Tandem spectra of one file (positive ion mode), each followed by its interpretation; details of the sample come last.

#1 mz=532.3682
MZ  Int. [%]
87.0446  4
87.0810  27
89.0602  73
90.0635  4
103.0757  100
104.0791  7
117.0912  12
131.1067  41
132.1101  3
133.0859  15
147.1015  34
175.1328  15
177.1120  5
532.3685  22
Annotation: Ion C24H54NO11+, likely [M+NH4]+ of C24H50O11; structure open. It comes off at 3.7 min.
Possible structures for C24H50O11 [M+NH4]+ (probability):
CCCOCCOCCOCCOCCOCCOCCOCCOCCOCCOCCOC 0.30
COCCOCCOCCOCCOCCOCCOCCOCCOCCOCCOC(C)C 0.27
something else 0.43
Fragment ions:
87.0446 C4H7O2+
87.0810 C5H11O+
89.0602 C4H9O2+
103.0757 C5H11O2+
117.0912 C6H13O2+
131.1067 C7H15O2+
147.1015 C7H15O3+
175.1328 C9H19O3+
177.1120 C8H17O4+
532.3685 C24H54NO11+ precursor

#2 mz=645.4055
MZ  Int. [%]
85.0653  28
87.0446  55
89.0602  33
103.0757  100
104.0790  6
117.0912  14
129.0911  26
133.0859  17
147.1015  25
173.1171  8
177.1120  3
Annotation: Composition C30H61O14+; not identified further. Class: Organooxygen compounds. It comes off at 3.7 min.
Fragment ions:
85.0653 C5H9O+
87.0446 C4H7O2+
89.0602 C4H9O2+
103.0757 C5H11O2+
117.0912 C6H13O2+
129.0911 C7H13O2+
147.1015 C7H15O3+
173.1171 C9H17O3+

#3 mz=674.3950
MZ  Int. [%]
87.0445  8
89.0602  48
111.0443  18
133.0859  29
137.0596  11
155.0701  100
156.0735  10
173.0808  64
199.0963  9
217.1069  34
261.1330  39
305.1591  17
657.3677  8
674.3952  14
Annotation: Ion C30H60NO15+, likely [M+NH4]+ of C30H56O15; structure open. It comes off at 3.7 min.
Fragment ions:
87.0445 C4H7O2+
89.0602 C4H9O2+
111.0443 C6H7O2+
137.0596 C8H9O2+
173.0808 C8H13O4+
199.0963 C10H15O4+
217.1069 C10H17O5+
261.1330 C12H21O6+
305.1591 C14H25O7+
657.3677 C30H57O15+ (loss of NH3)
674.3952 C30H60NO15+ precursor

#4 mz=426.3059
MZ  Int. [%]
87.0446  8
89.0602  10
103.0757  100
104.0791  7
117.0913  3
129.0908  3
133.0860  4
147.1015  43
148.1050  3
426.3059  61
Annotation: Composition C20H44NO8+; not identified further. It comes off at 3.7 min.
Fragment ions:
87.0446 C4H7O2+
89.0602 C4H9O2+
103.0757 C5H11O2+
147.1015 C7H15O3+
426.3059 C20H44NO8+ precursor

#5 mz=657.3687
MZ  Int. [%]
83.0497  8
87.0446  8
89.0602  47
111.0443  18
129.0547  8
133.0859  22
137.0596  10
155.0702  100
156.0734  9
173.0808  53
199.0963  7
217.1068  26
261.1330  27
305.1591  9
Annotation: Composition C30H57O15+; not identified further. It comes off at 3.7 min.
Fragment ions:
83.0497 C5H7O+
87.0446 C4H7O2+
89.0602 C4H9O2+
111.0443 C6H7O2+
129.0547 C6H9O3+
137.0596 C8H9O2+
173.0808 C8H13O4+
199.0963 C10H15O4+
217.1068 C10H17O5+
261.1330 C12H21O6+
305.1591 C14H25O7+

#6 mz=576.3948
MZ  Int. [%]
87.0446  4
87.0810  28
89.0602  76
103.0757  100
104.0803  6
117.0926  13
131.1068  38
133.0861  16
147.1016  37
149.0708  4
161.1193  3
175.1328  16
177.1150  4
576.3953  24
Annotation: Ion C26H58NO12+, likely [M+NH4]+ of C26H54O12; structure open. It comes off at 3.7 min.
Possible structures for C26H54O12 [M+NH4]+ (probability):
COCCOCCOCCOCCOCCOCCOCCOCCOCCOCCOCCOC(C)C 0.07
CCCOCCOCCOCCOCCOCCOCCOCCOCCOCCOCCOCCOC 0.07
something else 0.86
Fragment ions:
87.0810 C5H11O+
89.0602 C4H9O2+
103.0757 C5H11O2+
117.0926 C6H13O2+
131.1068 C7H15O2+
147.1016 C7H15O3+
175.1328 C9H19O3+
576.3953 C26H58NO12+ precursor

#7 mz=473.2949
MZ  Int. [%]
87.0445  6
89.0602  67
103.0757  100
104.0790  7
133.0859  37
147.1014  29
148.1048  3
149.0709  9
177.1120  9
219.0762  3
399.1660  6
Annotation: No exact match. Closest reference: undecaethylene glycol, OCCOCCOCCOCCOCCOCCOCCOCCOCCOCCOCCO ([M+H]+ 503.3062), shifted by -30.0106 (-CH2O). Likely C21H44O11, observed as [M+H]+. Treat the relationship as a lead only. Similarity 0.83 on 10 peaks. It comes off at 3.8 min.
Fragment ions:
87.0445 C4H7O2+
89.0602 C4H9O2+
103.0757 C5H11O2+
147.1014 C7H15O3+
177.1120 C8H17O4+

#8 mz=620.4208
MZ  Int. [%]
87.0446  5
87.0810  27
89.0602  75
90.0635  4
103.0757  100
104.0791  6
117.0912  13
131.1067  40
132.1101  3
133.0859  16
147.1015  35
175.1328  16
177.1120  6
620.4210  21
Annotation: Ion C28H62NO13+, likely [M+NH4]+ of C28H58O13; structure open. Class: Organooxygen compounds. It comes off at 3.8 min.
Possible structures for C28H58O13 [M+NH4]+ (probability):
CCCOCCOCCOCCOCCOCCOCCOCCOCCOCCOCCOCCOCCOC 0.30
COCCOCCOCCOCCOCCOCCOCCOCCOCCOCCOCCOCCOC(C)C 0.30
something else 0.40
Fragment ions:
87.0446 C4H7O2+
87.0810 C5H11O+
89.0602 C4H9O2+
103.0757 C5H11O2+
117.0912 C6H13O2+
131.1067 C7H15O2+
147.1015 C7H15O3+
175.1328 C9H19O3+
177.1120 C8H17O4+
620.4210 C28H62NO13+ precursor

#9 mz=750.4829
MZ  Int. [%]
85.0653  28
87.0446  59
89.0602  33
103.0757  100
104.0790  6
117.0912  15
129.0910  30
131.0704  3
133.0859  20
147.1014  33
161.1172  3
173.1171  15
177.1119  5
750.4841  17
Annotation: Ion C34H72NO16+, likely [M+NH4]+ of C34H68O16; structure open. Class: Organooxygen compounds. It comes off at 3.8 min.
Possible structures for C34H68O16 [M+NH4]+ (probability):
C=CCOCCOCCOCCOCCOCCOCCOCCOCCOCCOCCOCCOCCOCCOCCOCCOC 0.44
C=C(C)OCCOCCOCCOCCOCCOCCOCCOCCOCCOCCOCCOCCOCCOCCOCCOC (in silico) 0.03
C=COCCCOCCOCCOCCOCCOCCOCCOCCOCCOCCOCCOCCOCCOCCOCCOC 0.03
COCCOCCOCCOCCOCCOCCOCCOCCOCCOCCOCCOCCOCCOCCOC1CCCCO1 (in silico) 0.03
something else 0.47
Fragment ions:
85.0653 C5H9O+
87.0446 C4H7O2+
89.0602 C4H9O2+
103.0757 C5H11O2+
117.0912 C6H13O2+
129.0910 C7H13O2+
147.1014 C7H15O3+
173.1171 C9H17O3+
177.1119 C8H17O4+
750.4841 C34H72NO16+ precursor

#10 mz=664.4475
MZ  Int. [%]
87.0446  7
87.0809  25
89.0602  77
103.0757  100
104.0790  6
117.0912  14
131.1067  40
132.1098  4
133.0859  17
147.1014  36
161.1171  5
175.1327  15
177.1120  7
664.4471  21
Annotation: Ion C30H66NO14+, likely [M+NH4]+ of C30H62O14; structure open. It comes off at 3.8 min.
Fragment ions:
87.0446 C4H7O2+
87.0809 C5H11O+
89.0602 C4H9O2+
103.0757 C5H11O2+
117.0912 C6H13O2+
131.1067 C7H15O2+
147.1014 C7H15O3+
161.1171 C8H17O3+
175.1327 C9H19O3+
177.1120 C8H17O4+
664.4471 C30H66NO14+ precursor

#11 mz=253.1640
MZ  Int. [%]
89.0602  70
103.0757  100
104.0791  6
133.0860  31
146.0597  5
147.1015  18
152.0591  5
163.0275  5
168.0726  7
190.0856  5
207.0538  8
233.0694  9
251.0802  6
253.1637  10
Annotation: Ion C11H25O6+, likely [M+H]+ of C11H24O6; structure open. It comes off at 3.9 min.
Possible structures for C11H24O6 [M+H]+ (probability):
2,5,8,11,14-Pentaoxahexadecan-16-ol, COCCOCCOCCOCCOCCO 0.14
something else 0.86
Fragment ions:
89.0602 C4H9O2+ (loss of C7H16O4)
103.0757 C5H11O2+ (loss of C6H14O4)
147.1015 C7H15O3+ (loss of C4H10O3)
253.1637 C11H25O6+ precursor

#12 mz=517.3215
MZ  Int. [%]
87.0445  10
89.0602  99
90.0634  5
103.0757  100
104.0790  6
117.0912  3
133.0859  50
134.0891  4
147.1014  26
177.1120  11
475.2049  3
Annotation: Ion C23H49O12+, likely [M+H]+ of C23H48O12; structure open. It comes off at 3.9 min.
Possible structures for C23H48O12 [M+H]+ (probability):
COCCOCCOCCOCCOCCOCCOCCOCCOCCOCCOCCO 0.30
something else 0.70
Fragment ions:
87.0445 C4H7O2+
89.0602 C4H9O2+
103.0757 C5H11O2+
147.1014 C7H15O3+
177.1120 C8H17O4+

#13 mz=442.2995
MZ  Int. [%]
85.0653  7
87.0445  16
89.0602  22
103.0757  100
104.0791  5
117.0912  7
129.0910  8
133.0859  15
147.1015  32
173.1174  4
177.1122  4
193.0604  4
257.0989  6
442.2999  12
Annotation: Ion C20H44NO9+, likely [M+NH4]+ of C20H40O9; structure open. It comes off at 3.9 min.
Possible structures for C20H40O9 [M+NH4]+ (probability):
C=CCOCCOCCOCCOCCOCCOCCOCCOCCOC 0.45
something else 0.55
Fragment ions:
85.0653 C5H9O+
87.0445 C4H7O2+
89.0602 C4H9O2+
103.0757 C5H11O2+
117.0912 C6H13O2+
129.0910 C7H13O2+
147.1015 C7H15O3+
177.1122 C8H17O4+
442.2999 C20H44NO9+ precursor

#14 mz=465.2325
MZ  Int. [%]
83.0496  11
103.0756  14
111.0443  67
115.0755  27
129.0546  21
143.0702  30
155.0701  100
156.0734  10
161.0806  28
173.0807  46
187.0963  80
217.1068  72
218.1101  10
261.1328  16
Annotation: Ion C21H37O11+, likely [M+H]+ of C21H36O11; structure open. It comes off at 3.9 min.
Fragment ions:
83.0496 C5H7O+
103.0756 C5H11O2+
111.0443 C6H7O2+
115.0755 C6H11O2+
129.0546 C6H9O3+
143.0702 C7H11O3+
161.0806 C7H13O4+
173.0807 C8H13O4+
187.0963 C9H15O4+
217.1068 C10H17O5+
261.1328 C12H21O6+

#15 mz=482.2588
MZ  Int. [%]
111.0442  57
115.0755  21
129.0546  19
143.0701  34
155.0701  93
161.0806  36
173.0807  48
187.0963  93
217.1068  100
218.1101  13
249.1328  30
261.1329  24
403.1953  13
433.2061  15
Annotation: Ion C21H40NO11+, likely [M+NH4]+ of C21H36O11; structure open. It comes off at 3.9 min.
Fragment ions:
111.0442 C6H7O2+
115.0755 C6H11O2+
129.0546 C6H9O3+
143.0701 C7H11O3+
161.0806 C7H13O4+
173.0807 C8H13O4+
187.0963 C9H15O4+
217.1068 C10H17O5+
249.1328 C11H21O6+
261.1329 C12H21O6+
403.1953 C19H31O9+ (loss of C2H9NO2)
433.2061 C20H33O10+ (loss of CH7NO)

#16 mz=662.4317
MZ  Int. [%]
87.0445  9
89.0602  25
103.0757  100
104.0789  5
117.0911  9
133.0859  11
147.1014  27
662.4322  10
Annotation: Ion C30H64NO14+, likely [M+NH4]+ of C30H60O14; structure open. It comes off at 4.0 min.
Possible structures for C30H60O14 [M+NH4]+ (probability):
C=CCOCCOCCOCCOCCOCCOCCOCCOCCOCCOCCOCCOCCOCCOC 0.30
COCCOCCOCCOCCOCCOCCOCCOCCOCCOCCOCCOCCOC1CCCCO1 0.11
COCCOCCOCCOCCOCCOCCOCCOCCOCCOCCOCCOCCC(=O)OC(C)(C)C 0.05
C=COCCCOCCOCCOCCOCCOCCOCCOCCOCCOCCOCCOCCOCCOC 0.04
something else 0.50
Fragment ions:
87.0445 C4H7O2+
89.0602 C4H9O2+
103.0757 C5H11O2+
117.0911 C6H13O2+
147.1014 C7H15O3+
662.4322 C30H64NO14+ precursor

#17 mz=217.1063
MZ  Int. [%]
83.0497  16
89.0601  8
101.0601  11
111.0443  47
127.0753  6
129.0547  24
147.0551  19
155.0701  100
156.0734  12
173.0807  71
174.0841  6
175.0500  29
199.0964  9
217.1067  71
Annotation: Composition C10H17O5+; not identified further. May be an in-source fragment. It comes off at 4.0 min.
Fragment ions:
83.0497 C5H7O+ (loss of C5H10O4)
89.0601 C4H9O2+ (loss of C6H8O3)
101.0601 C5H9O2+ (loss of C5H8O3)
111.0443 C6H7O2+ (loss of C4H10O3)
127.0753 C7H11O2+ (loss of C3H6O3)
129.0547 C6H9O3+ (loss of C4H8O2)
173.0807 C8H13O4+ (loss of C2H4O)
199.0964 C10H15O4+ (loss of H2O)
217.1067 C10H17O5+ precursor

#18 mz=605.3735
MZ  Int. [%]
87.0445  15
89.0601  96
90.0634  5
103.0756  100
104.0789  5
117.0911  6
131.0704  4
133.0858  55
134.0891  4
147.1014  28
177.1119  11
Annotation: Composition C27H57O14+; not identified further. It comes off at 4.0 min.
Fragment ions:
87.0445 C4H7O2+
89.0601 C4H9O2+
103.0756 C5H11O2+
117.0911 C6H13O2+
147.1014 C7H15O3+
177.1119 C8H17O4+

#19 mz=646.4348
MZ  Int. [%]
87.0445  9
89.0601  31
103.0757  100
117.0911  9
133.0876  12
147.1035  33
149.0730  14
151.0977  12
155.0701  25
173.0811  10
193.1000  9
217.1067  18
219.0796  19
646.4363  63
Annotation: Ion C30H64NO13+, likely [M+NH4]+ of C30H60O13; structure open. It comes off at 4.0 min.
Fragment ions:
87.0445 C4H7O2+
89.0601 C4H9O2+
103.0757 C5H11O2+
117.0911 C6H13O2+
147.1035 C7H15O3+
151.0977 C6H15O4+
173.0811 C8H13O4+
193.1000 C15H13+
217.1067 C10H17O5+
219.0796 C16H11O+
646.4363 C30H64NO13+ precursor

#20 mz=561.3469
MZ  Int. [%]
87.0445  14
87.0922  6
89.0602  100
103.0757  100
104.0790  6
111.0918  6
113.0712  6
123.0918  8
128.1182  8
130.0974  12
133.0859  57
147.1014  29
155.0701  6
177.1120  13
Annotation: Ion formula probably C25H53O13+. It comes off at 4.0 min.
Fragment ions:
87.0445 C4H7O2+
89.0602 C4H9O2+
103.0757 C5H11O2+
147.1014 C7H15O3+
177.1120 C8H17O4+

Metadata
Source: Homo sapiens
Instrument: Q Exactive
Study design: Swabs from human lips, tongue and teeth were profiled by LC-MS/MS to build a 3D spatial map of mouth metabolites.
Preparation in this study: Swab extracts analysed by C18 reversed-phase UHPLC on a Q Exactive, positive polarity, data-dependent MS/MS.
Material: mouth swab
Method: C18 RP-UHPLC, Q Exactive, positive mode
Dataset: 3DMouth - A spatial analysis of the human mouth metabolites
